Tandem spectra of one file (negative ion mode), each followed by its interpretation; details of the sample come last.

Scan(spectrum="F1", precursor_mz=83.0252, z="1-", ce=77, mz=[83.025,41.015,41.999,68.002,48.951,40.007], intensity=[100,32,7,6,5,5], ann=["precursor","","CNO-","C2N2O-•","",""])
Call: Likely formula C3H4N2O ([M-H]-, ion C3H3N2O-). Elutes at 11.2 min.
Candidates for C3H4N2O [M-H]-, with the chance of each: N-cyanoacetamide, CC(=O)NC#N 0.43; something else 0.57

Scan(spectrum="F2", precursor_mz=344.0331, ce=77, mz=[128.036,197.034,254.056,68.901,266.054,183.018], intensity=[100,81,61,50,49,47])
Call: No annotation. Elutes at 11.2 min.

Scan(spectrum="F3", precursor_mz=89.0245, z="1-", ce=77, mz=[89.025,43.019,81.953,74.939], intensity=[100,44,9,9], ann=["precursor","C2H3O-","",""])
Call: Composition C3H5O3-; not identified further. Elutes at 11.2 min.

Scan(spectrum="F4", precursor_mz=245.1145, z="1-", ce=77, mz=[116.072,201.126,128.036,157.135,115.088,160.083,102.056,245.114,227.104], intensity=[100,53,48,46,38,25,25,25,22], ann=["C5H10NO2-","C9H17N2O3-","C5H6NO3-","C8H17N2O-","C5H11N2O-","","C4H8NO2-","precursor","C10H15N2O4-"])
Call: Val-Glu, C10H18N2O5, [M-H]-, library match (level 2). SMILES CC(C)C(N)C(=O)NC(CCC(=O)O)C(=O)O. Elutes at 11.2 min.

Scan(spectrum="F5", precursor_mz=346.0562, z="1-", ce=77, mz=[78.959,96.970,134.047,346.057], intensity=[100,20,11,7], ann=["O3P-","H2O4P-","C5H4N5-","precursor"])
Call: [M-H]- of adenosine 5'-monophosphate (C10H14N5O7P); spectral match. Nc1ncnc2c1ncn2C1OC(COP(=O)(O)O)C(O)C1O The spectrum does not separate it from 3'-AMP (Nc1ncnc2c1ncn2C1OC(CO)C(OP(=O)(O)O)C1O). Elutes at 11.2 min.

Scan(spectrum="F6", precursor_mz=272.0889, z="1-", ce=77, mz=[143.047,128.036,99.057,74.025,58.030,86.025,146.048,89.940], intensity=[100,49,33,16,15,10,9,9], ann=["C5H7N2O3-","C5H6NO3-","C4H7N2O-","C2H4NO2-","C2H4NO-","C3H4NO2-","",""])
Call: Composition C10H14N3O6-; not identified further. Elutes at 11.2 min.

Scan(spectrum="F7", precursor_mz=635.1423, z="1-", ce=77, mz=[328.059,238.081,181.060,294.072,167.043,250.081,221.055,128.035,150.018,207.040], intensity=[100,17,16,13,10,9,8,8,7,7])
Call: Unassigned. Elutes at 11.2 min.

Scan(spectrum="F8", precursor_mz=83.0252, z="1-", ce=77, mz=[83.025,41.015,40.007,41.999], intensity=[100,33,7,6], ann=["precursor","","","CNO-"])
Call: Likely formula C3H4N2O ([M-H]-, ion C3H3N2O-). Elutes at 11.2 min.
Candidates for C3H4N2O [M-H]-, with the chance of each: N-cyanoacetamide, CC(=O)NC#N 0.31; something else 0.69

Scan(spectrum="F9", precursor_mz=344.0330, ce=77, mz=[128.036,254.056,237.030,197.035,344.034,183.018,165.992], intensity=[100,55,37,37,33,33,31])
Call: Not annotated. Elutes at 11.2 min.

Scan(spectrum="F10", precursor_mz=89.0245, z="1-", ce=77, mz=[89.025,43.019,50.011,62.932], intensity=[100,43,10,9], ann=["precursor","C2H3O-","",""])
Call: Composition C3H5O3-; not identified further. Elutes at 11.3 min.

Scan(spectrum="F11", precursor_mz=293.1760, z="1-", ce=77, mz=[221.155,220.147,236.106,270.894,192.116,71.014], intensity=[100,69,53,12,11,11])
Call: No annotation. Elutes at 11.3 min.

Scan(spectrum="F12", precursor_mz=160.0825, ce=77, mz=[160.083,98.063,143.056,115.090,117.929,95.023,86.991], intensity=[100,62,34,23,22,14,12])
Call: Not annotated. Elutes at 11.3 min.

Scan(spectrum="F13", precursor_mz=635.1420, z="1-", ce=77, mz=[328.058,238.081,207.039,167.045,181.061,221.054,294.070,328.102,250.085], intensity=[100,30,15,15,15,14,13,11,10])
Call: Unknown. Elutes at 11.3 min.

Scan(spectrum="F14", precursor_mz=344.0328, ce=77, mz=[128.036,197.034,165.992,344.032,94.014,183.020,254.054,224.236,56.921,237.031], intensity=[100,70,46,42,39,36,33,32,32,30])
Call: No confident match or formula. Elutes at 11.3 min.

Scan(spectrum="F15", precursor_mz=346.0562, z="1-", ce=77, mz=[78.959,96.970,134.047,346.057], intensity=[100,22,11,10], ann=["O3P-","H2O4P-","C5H4N5-","precursor"])
Call: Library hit: adenosine 5'-monophosphate; C10H14N5O7P; [M-H]-; c1nc(N)c2ncn(C3OC(COP(=O)(O)O)C(O)C3O)c2n1. Alternative with the same formula: 3'-AMP (Nc1ncnc2c1ncn2C1OC(CO)C(OP(=O)(O)O)C1O). Elutes at 11.3 min.

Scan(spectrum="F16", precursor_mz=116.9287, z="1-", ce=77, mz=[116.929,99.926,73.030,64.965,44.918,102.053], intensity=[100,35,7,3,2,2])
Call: Unassigned. Elutes at 11.3 min.

Scan(spectrum="F17", precursor_mz=133.0144, z="1-", ce=77, mz=[115.004,71.014,133.015,97.932], intensity=[100,59,24,22], ann=["C4H3O4-","C3H3O2-","precursor",""])
Call: Composition C4H5O5-; not identified further. Elutes at 11.3 min.

Scan(spectrum="F18", precursor_mz=245.1144, z="1-", ce=77, mz=[116.072,201.123,245.115,157.135,227.105,128.036,115.088,160.083,183.114,102.056], intensity=[100,64,55,44,39,37,31,23,21,15], ann=["C5H10NO2-","","precursor","C8H17N2O-","C10H15N2O4-","C5H6NO3-","C5H11N2O-","","C9H15N2O2-","C4H8NO2-"])
Call: [M-H]- of Val-Glu (C10H18N2O5); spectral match. CC(C)C(N)C(=O)NC(CCC(=O)O)C(=O)O Isomers are not excluded. Elutes at 11.3 min.

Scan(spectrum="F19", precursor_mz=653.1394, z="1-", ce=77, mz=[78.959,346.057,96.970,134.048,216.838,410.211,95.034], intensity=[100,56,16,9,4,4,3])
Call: Not annotated. Elutes at 11.3 min.

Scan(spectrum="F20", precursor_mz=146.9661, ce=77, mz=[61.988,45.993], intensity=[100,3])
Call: Unassigned. Elutes at 11.3 min.

Scan(spectrum="F21", precursor_mz=346.0563, z="1-", ce=77, mz=[78.959,96.970,134.047,346.056], intensity=[100,22,11,8], ann=["O3P-","H2O4P-","C5H4N5-","precursor"])
Call: Level 2: adenosine 5'-monophosphate | C10H14N5O7P | [M-H]- | Nc1ncnc2c1ncn2C1OC(COP(=O)(O)O)C(O)C1O Could also be 3'-AMP (Nc1ncnc2c1ncn2C1OC(CO)C(OP(=O)(O)O)C1O). Possibly an in-source product of F19. Elutes at 11.4 min.

Scan(spectrum="F22", precursor_mz=83.0252, z="1-", ce=77, mz=[83.025,41.015,68.002,40.007], intensity=[100,44,9,6], ann=["precursor","","C2N2O-•",""])
Call: Likely formula C3H4N2O ([M-H]-, ion C3H3N2O-). Elutes at 11.4 min.
Candidates for C3H4N2O [M-H]-, with the chance of each: N-cyanoacetamide, CC(=O)NC#N 0.43; something else 0.57

Scan(spectrum="F23", precursor_mz=146.0461, z="1-", ce=77, mz=[102.056,128.036,146.046], intensity=[100,40,31], ann=["C4H8NO2-","C5H6NO3-","precursor"])
Call: Composition C5H8NO4-; not identified further. Elutes at 11.4 min.

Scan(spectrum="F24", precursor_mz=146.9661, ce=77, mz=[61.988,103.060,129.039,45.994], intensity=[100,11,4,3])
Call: Unknown. Elutes at 11.4 min.

Scan(spectrum="F25", precursor_mz=293.1761, z="1-", ce=77, mz=[221.155,236.105,220.148,59.044,144.864], intensity=[100,54,38,9,8], ann=["C14H21O2-","","C14H20O2-•","",""])
Call: Composition C17H25O4-; not identified further. Likely class: Prenol lipids. Elutes at 11.4 min.

Scan(spectrum="F26", precursor_mz=131.0352, z="1-", ce=77, mz=[87.045,131.036,107.053,113.025,127.027,123.934,94.940,47.000,41.066], intensity=[100,41,11,11,10,10,10,9,9], ann=["C4H7O2-","precursor","","C5H5O3-","","","","",""])
Call: Composition C5H7O4-; not identified further. Elutes at 11.4 min.

Scan(spectrum="F27", precursor_mz=133.0144, z="1-", ce=77, mz=[115.004,71.014,133.015,97.931,72.993], intensity=[100,76,46,19,17], ann=["C4H3O4-","C3H3O2-","precursor","","C2HO3-"])
Call: Composition C4H5O5-; not identified further. Elutes at 11.4 min.

Scan(spectrum="F28", precursor_mz=346.0564, z="1-", ce=77, mz=[78.959,96.970,134.047,346.056], intensity=[100,21,13,7], ann=["O3P-","H2O4P-","C5H4N5-","precursor"])
Call: [M-H]- of adenosine 5'-monophosphate (C10H14N5O7P); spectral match. Nc1ncnc2c1ncn2C1OC(COP(=O)(O)O)C(O)C1O Alternative with the same formula: 3'-AMP (Nc1ncnc2c1ncn2C1OC(CO)C(OP(=O)(O)O)C1O). Elutes at 11.4 min.

Scan(spectrum="F29", precursor_mz=83.0252, z="1-", ce=77, mz=[83.025,41.015,64.980,40.020], intensity=[100,36,7,6], ann=["precursor","","","C2H2N-"])
Call: Composition C3H3N2O-; not identified further. Elutes at 11.4 min.
Candidates for C3H4N2O [M-H]-, with the chance of each: 1,3-Dihydroimidazol-2-one, O=c1[nH]cc[nH]1 0.28; Cyanoacetamide, N#CCC(N)=O 0.04; something else 0.68

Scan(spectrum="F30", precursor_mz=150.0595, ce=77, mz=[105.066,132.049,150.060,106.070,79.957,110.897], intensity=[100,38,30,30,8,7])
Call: Not annotated. Elutes at 11.5 min.

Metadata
Source: Escherichia coli
Acquired on: Thermo Orbitrap Exploris 240
Dose: 4x MIC
Time: 0 h
Material: bacterial cell pellet
Strain: clinical isolate
Dataset: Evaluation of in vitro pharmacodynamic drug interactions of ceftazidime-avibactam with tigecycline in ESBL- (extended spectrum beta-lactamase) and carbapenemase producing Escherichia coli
